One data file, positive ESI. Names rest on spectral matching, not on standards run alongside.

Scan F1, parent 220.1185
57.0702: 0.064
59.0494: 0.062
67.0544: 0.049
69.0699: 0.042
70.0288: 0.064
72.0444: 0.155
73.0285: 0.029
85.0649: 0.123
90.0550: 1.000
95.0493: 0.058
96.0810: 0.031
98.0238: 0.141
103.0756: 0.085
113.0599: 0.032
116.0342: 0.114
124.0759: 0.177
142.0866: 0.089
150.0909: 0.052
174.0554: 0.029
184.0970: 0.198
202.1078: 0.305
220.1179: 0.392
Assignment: [M+H]+ of pantothenic acid (C9H17NO5); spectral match. CC(C)(CO)C(O)C(=O)NCCC(=O)O. It comes off at 123 s.
Peaks:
57.0702 C4H9+
59.0494 C3H7O+
67.0544 C5H7+
69.0699 C5H9+
70.0288 C3H4NO+
72.0444 C3H6NO+
73.0285 C3H5O2+
85.0649 C5H9O+
90.0550 C3H8NO2+
95.0493 C6H7O+
96.0810 C6H10N+
98.0238 C4H4NO2+
103.0756 C5H11O2+ (*C(O)C(C)(C)CO)
113.0599 C6H9O2+
116.0342 C4H6NO3+ (*C(=O)NCCC(=O)O)
124.0759 C7H10NO+ (loss of C2H8O4)
142.0866 C7H12NO2+ (loss of C2H6O3)
184.0970 C9H14NO3+ (loss of 2 H2O)
202.1078 C9H16NO4+ (loss of H2O)
220.1179 C9H18NO5+ precursor

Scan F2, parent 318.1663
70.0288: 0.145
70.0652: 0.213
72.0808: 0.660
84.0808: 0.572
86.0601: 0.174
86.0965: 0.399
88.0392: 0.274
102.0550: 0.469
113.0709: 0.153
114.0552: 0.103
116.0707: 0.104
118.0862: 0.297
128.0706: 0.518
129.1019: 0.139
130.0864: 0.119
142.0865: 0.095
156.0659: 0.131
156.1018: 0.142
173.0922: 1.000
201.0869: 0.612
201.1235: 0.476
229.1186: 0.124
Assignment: Likely formula C13H23N3O6 ([M+H]+, ion C13H24N3O6+). It comes off at 124 s.
Peaks:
70.0288 C3H4NO+
70.0652 C4H8N+
72.0808 C4H10N+
84.0808 C5H10N+
86.0601 C4H8NO+
86.0965 C5H12N+
88.0392 C3H6NO2+
102.0550 C4H8NO2+
113.0709 C5H9N2O+
114.0552 C5H8NO2+
116.0707 C5H10NO2+
118.0862 C5H12NO2+
128.0706 C6H10NO2+
129.1019 C6H13N2O+
130.0864 C6H12NO2+
142.0865 C7H12NO2+
156.0659 C7H10NO3+
156.1018 C8H14NO2+
173.0922 C7H13N2O3+
201.0869 C8H13N2O4+
201.1235 C9H17N2O3+
229.1186 C10H17N2O4+ (loss of C3H7NO2)

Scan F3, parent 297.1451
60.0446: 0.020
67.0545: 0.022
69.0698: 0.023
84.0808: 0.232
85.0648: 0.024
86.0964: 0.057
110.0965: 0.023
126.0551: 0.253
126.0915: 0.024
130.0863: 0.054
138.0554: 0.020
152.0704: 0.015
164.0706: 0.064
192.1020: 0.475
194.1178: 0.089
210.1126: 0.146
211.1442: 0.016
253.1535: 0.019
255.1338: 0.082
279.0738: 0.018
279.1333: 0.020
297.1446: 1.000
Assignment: Likely formula C14H20N2O5 ([M+H]+, ion C14H21N2O5+). Class: Carboxylic acids and derivatives. It comes off at 124 s.
Peaks:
60.0446 C2H6NO+
67.0545 C5H7+
69.0698 C5H9+
84.0808 C5H10N+
85.0648 C5H9O+
86.0964 C5H12N+
110.0965 C7H12N+
126.0551 C6H8NO2+
126.0915 C7H12NO+
130.0863 C6H12NO2+
138.0554 C7H8NO2+
164.0706 C9H10NO2+
192.1020 C11H14NO2+
194.1178 C11H16NO2+
210.1126 C11H16NO3+ (loss of C3H5NO2)
255.1338 C12H19N2O4+ (loss of C2H2O)
279.1333 C14H19N2O4+ (loss of H2O)
297.1446 C14H21N2O5+ precursor
Possible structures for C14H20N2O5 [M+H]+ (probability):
CC(=O)NC(CCCCn1cc(O)c(=O)cc1C)C(=O)O (in silico) (7%)
CC(=O)NC(CCCCn1ccc(=O)c(O)c1C)C(=O)O (in silico) (5%)
CC(=O)NC(CCCCNCC(=O)c1ccco1)C(=O)O (in silico) (4%)
something else (84%)

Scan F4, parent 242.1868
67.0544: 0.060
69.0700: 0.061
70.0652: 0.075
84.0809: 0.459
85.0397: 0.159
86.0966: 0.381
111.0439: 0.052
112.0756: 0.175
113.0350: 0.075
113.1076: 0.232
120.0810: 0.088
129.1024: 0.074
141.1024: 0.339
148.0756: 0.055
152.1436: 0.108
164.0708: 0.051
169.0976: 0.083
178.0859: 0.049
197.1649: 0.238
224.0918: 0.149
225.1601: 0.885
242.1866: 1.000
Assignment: Likely formula C12H23N3O2 ([M+H]+, ion C12H24N3O2+). It comes off at 124 s.
Peaks:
67.0544 C5H7+
69.0700 C5H9+
70.0652 C4H8N+
84.0809 C5H10N+
85.0397 C3H5N2O+
86.0966 C5H12N+
111.0439 C6H7O2+
112.0756 C6H10NO+
113.0350 C4H5N2O2+
113.1076 C6H13N2+
120.0810 C8H10N+
129.1024 C6H13N2O+
141.1024 C7H13N2O+
152.1436 C10H18N+ (loss of C2H6N2O2)
169.0976 C8H13N2O2+ (loss of C4H11N)
197.1649 C11H21N2O+ (loss of CH3NO)
225.1601 C12H21N2O2+ (loss of NH3)
242.1866 C12H24N3O2+ precursor

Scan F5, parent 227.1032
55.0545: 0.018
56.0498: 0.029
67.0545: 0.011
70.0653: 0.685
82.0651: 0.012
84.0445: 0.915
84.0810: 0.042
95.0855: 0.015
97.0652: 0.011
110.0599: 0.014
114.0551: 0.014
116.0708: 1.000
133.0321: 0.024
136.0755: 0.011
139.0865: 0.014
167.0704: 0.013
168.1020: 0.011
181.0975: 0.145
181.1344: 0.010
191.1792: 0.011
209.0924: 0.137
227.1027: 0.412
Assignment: Level 2: PyroGlu-Pro | C10H14N2O4 | [M+H]+ | O=C1CCC(C(=O)N2CCCC2C(=O)O)N1. Class: Carboxylic acids and derivatives. It comes off at 125 s.
Peaks:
56.0498 C3H6N+
70.0653 C4H8N+ pyrrolinium (proline/pyrrolidine immonium)
84.0445 C4H6NO+ (*C1CCC(=O)N1)
84.0810 C5H10N+
116.0708 C5H10NO2+
181.0975 C9H13N2O2+ (loss of CH2O2)
209.0924 C10H13N2O3+ (loss of H2O)
227.1027 C10H15N2O4+ precursor

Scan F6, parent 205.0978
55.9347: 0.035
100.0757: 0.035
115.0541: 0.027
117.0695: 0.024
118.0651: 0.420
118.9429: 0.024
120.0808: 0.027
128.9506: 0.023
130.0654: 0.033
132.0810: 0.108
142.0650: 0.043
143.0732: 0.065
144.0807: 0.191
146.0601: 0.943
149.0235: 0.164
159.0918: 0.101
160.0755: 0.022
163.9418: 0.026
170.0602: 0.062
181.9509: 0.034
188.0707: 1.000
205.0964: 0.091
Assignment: Neutral formula C11H12N2O2 ([M+H]+); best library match Tryptophan, SMILES NC(Cc1c[nH]c2ccccc12)C(=O)O. It comes off at 126 s.
Peaks:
115.0541 C9H7+ (loss of C2H6N2O2)
117.0695 C9H9+ (loss of C2H4N2O2)
118.0651 C8H8N+ (*c1c[nH]c2ccccc12)
130.0654 C9H8N+ indolylmethyl (quinolinium)
132.0810 C9H10N+ (*Cc1c[nH]c2ccccc12)
142.0650 C10H8N+ (loss of CH5NO2)
144.0807 C10H10N+ (loss of CH3NO2)
146.0601 C9H8NO+ (loss of C2H5NO)
159.0918 C10H11N2+ tryptophan immonium
160.0755 C10H10NO+ (loss of CH3NO)
170.0602 C11H8NO+ (loss of H2O + NH3)
188.0707 C11H10NO2+ (loss of NH3)
205.0964 C11H13N2O2+ precursor

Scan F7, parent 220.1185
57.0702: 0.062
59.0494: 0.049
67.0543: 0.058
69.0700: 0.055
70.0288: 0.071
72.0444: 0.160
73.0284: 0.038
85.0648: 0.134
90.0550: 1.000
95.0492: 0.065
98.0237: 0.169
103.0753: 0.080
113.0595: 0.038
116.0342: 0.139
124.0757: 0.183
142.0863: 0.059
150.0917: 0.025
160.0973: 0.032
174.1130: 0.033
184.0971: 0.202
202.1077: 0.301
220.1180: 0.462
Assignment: C9H17NO5, seen as [M+H]+. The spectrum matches pantothenic acid, CC(C)(CO)C(O)C(=O)NCCC(=O)O (MSI level 2). It comes off at 127 s.
Peaks:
57.0702 C4H9+
59.0494 C3H7O+
67.0543 C5H7+
69.0700 C5H9+
70.0288 C3H4NO+
72.0444 C3H6NO+
73.0284 C3H5O2+
85.0648 C5H9O+
90.0550 C3H8NO2+
95.0492 C6H7O+
98.0237 C4H4NO2+
103.0753 C5H11O2+ (*C(O)C(C)(C)CO)
113.0595 C6H9O2+
116.0342 C4H6NO3+ (*C(=O)NCCC(=O)O)
124.0757 C7H10NO+ (loss of C2H8O4)
142.0863 C7H12NO2+ (loss of C2H6O3)
160.0973 C7H14NO3+ (*CNC(=O)C(O)C(C)(C)CO)
174.1130 C8H16NO3+ (loss of CH2O2)
184.0971 C9H14NO3+ (loss of 2 H2O)
202.1077 C9H16NO4+ (loss of H2O)
220.1180 C9H18NO5+ precursor

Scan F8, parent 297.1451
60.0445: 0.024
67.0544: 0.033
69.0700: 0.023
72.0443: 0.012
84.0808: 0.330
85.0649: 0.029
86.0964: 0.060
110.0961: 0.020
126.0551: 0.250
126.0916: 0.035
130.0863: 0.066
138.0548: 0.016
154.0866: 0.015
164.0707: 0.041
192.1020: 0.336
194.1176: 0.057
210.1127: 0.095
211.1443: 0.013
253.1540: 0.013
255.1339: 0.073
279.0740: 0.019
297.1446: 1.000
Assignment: Likely formula C14H20N2O5 ([M+H]+, ion C14H21N2O5+). Class: Carboxylic acids and derivatives. It comes off at 127 s.
Peaks:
60.0445 C2H6NO+
67.0544 C5H7+
69.0700 C5H9+
84.0808 C5H10N+
85.0649 C5H9O+
86.0964 C5H12N+
110.0961 C7H12N+
126.0551 C6H8NO2+
126.0916 C7H12NO+
130.0863 C6H12NO2+
138.0548 C7H8NO2+
154.0866 C8H12NO2+
164.0707 C9H10NO2+
192.1020 C11H14NO2+
194.1176 C11H16NO2+
210.1127 C11H16NO3+ (loss of C3H5NO2)
255.1339 C12H19N2O4+ (loss of C2H2O)
297.1446 C14H21N2O5+ precursor
Possible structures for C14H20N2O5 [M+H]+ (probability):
CC(=O)NC(CCCCn1cc(O)c(=O)cc1C)C(=O)O (in silico) (7%)
CC(=O)NC(CCCCn1ccc(=O)c(O)c1C)C(=O)O (in silico) (5%)
CC(=O)NC(CCCCNCC(=O)c1ccco1)C(=O)O (in silico) (4%)
something else (84%)

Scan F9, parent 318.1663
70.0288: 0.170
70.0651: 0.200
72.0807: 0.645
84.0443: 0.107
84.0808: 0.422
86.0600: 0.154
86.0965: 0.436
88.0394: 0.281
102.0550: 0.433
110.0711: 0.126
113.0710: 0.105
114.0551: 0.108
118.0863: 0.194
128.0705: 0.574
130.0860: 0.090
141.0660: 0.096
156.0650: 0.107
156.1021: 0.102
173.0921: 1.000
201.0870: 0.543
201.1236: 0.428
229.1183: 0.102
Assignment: Likely formula C13H23N3O6 ([M+H]+, ion C13H24N3O6+). It comes off at 127 s.
Peaks:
70.0288 C3H4NO+
70.0651 C4H8N+
72.0807 C4H10N+
84.0443 C4H6NO+
84.0808 C5H10N+
86.0600 C4H8NO+
86.0965 C5H12N+
88.0394 C3H6NO2+
102.0550 C4H8NO2+
110.0711 C5H8N3+
113.0710 C5H9N2O+
114.0551 C5H8NO2+
118.0863 C5H12NO2+
128.0705 C6H10NO2+
130.0860 C6H12NO2+
141.0660 C6H9N2O2+
156.0650 C7H10NO3+
156.1021 C8H14NO2+
173.0921 C7H13N2O3+
201.0870 C8H13N2O4+
201.1236 C9H17N2O3+
229.1183 C10H17N2O4+ (loss of C3H7NO2)

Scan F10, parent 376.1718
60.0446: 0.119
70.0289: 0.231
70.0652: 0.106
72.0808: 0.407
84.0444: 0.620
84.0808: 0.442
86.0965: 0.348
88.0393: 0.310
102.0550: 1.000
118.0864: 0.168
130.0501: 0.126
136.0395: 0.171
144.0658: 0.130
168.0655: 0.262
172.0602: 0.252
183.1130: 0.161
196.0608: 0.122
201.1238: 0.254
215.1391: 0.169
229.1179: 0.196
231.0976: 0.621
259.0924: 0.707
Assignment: Likely formula C15H25N3O8 ([M+H]+, ion C15H26N3O8+). It comes off at 128 s.
Peaks:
60.0446 C2H6NO+
70.0289 C3H4NO+
70.0652 C4H8N+
72.0808 C4H10N+
84.0444 C4H6NO+
84.0808 C5H10N+
86.0965 C5H12N+
88.0393 C3H6NO2+
102.0550 C4H8NO2+
118.0864 C5H12NO2+
130.0501 C5H8NO3+
136.0395 C7H6NO2+
144.0658 C6H10NO3+
168.0655 C8H10NO3+
172.0602 C7H10NO4+
183.1130 C9H15N2O2+
196.0608 C9H10NO4+
201.1238 C9H17N2O3+
215.1391 C10H19N2O3+
229.1179 C10H17N2O4+
231.0976 C9H15N2O5+
259.0924 C10H15N2O6+

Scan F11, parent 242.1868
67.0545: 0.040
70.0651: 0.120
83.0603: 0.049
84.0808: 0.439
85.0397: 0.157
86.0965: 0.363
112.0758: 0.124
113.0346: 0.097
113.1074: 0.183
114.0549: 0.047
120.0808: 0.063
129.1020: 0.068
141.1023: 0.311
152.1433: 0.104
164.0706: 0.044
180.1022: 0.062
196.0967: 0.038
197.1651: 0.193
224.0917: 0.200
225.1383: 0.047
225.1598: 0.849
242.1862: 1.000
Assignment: Likely formula C12H23N3O2 ([M+H]+, ion C12H24N3O2+). It comes off at 128 s.
Peaks:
67.0545 C5H7+
70.0651 C4H8N+
83.0603 C4H7N2+
84.0808 C5H10N+
85.0397 C3H5N2O+
86.0965 C5H12N+
112.0758 C6H10NO+
113.0346 C4H5N2O2+
113.1074 C6H13N2+
114.0549 C5H8NO2+
120.0808 C8H10N+
129.1020 C6H13N2O+
141.1023 C7H13N2O+
152.1433 C10H18N+ (loss of C2H6N2O2)
197.1651 C11H21N2O+ (loss of CH3NO)
225.1598 C12H21N2O2+ (loss of NH3)
242.1862 C12H24N3O2+ precursor

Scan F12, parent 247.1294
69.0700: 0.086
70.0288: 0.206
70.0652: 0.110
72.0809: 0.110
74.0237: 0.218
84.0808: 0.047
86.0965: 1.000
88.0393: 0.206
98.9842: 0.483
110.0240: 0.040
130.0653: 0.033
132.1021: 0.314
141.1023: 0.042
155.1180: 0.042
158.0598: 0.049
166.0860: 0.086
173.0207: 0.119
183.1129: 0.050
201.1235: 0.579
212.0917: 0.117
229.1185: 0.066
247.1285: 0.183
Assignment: Likely formula C10H18N2O5 ([M+H]+, ion C10H19N2O5+). It comes off at 129 s.
Peaks:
69.0700 C5H9+
70.0288 C3H4NO+
70.0652 C4H8N+
72.0809 C4H10N+
74.0237 C2H4NO2+
84.0808 C5H10N+
86.0965 C5H12N+
88.0393 C3H6NO2+
110.0240 C5H4NO2+
132.1021 C6H14NO2+
141.1023 C7H13N2O+
155.1180 C8H15N2O+ (loss of C2H4O4)
158.0598 C10H8NO+ (loss of H11NO4)
166.0860 C9H12NO2+ (loss of CH7NO3)
183.1129 C9H15N2O2+ (loss of CH2O2 + H2O)
201.1235 C9H17N2O3+ (loss of CH2O2)
212.0917 C10H14NO4+ (loss of H2O + NH3)
229.1185 C10H17N2O4+ (loss of H2O)
247.1285 C10H19N2O5+ precursor
Possible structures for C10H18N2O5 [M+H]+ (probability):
beta-Aspartylleucine, CC(C)CC(NC(=O)CC(N)C(=O)O)C(=O)O (43%)
Asp-Ile, CCC(C)C(NC(=O)C(N)CC(=O)O)C(=O)O (3%)
something else (54%)

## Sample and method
Sample origin: Mus musculus
Instrument: Q Exactive
Study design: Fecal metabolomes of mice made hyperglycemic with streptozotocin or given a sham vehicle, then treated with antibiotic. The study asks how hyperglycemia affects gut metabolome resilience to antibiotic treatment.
Strain: C57BL/6J
Material: feces
Method: Q Exactive
Study: Hyperglycemic Gut Antibiotic Resilience
